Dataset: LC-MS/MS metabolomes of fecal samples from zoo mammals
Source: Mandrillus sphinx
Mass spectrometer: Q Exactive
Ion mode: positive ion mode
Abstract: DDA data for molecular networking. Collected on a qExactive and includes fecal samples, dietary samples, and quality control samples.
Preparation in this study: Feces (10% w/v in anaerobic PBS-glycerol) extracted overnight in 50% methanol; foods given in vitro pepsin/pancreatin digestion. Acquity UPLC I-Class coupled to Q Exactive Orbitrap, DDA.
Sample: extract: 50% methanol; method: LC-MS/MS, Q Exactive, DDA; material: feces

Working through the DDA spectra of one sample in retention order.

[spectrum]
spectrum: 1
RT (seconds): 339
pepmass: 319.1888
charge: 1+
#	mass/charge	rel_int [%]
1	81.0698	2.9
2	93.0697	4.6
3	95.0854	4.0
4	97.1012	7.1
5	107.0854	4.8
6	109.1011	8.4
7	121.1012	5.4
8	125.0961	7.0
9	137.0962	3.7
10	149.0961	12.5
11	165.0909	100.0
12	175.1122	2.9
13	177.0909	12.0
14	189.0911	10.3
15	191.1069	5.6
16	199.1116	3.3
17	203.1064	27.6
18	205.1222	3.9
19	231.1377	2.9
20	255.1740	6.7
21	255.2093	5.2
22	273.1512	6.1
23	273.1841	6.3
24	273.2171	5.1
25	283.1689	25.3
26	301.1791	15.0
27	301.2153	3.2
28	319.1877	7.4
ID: Main product ions: 301.1791 C19H25O3+, 283.1689 C19H23O2+, 203.1064 C13H15O2+, 165.0909 C10H13O2+. The ion is C19H27O4+.

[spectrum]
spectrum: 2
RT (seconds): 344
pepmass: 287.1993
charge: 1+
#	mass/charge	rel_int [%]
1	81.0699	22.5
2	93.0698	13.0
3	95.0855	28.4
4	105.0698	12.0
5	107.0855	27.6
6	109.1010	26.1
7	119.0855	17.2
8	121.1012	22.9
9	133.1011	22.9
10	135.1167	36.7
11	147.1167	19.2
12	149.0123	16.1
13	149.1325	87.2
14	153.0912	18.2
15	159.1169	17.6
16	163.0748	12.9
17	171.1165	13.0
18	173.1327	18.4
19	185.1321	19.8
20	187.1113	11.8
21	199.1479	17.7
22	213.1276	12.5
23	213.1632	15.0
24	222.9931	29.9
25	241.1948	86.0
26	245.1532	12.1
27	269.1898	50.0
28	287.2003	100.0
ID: Assigned ions: 269.1898 C19H25O+, 241.1948 C18H25+, 149.1325 C11H17+, 135.1167 C10H15+. The ion is C19H27O2+.

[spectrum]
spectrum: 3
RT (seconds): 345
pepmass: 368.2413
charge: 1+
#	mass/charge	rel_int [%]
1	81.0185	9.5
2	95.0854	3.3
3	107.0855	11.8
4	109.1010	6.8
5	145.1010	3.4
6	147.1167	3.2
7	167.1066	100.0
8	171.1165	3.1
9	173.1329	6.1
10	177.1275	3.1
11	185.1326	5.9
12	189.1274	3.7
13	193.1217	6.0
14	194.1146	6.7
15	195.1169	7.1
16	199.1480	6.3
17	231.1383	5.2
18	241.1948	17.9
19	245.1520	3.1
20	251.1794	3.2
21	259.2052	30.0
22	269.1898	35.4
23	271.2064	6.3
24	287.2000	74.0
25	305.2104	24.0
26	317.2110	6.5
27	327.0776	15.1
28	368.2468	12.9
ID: Peaks explained: 287.2000 C19H27O2+, 269.1898 C19H25O+, 259.2052 C18H27O+, 167.1066 C10H15O2+. Ion C20H34NO5+, likely [M+NH4]+ of C20H30O5; structure open.
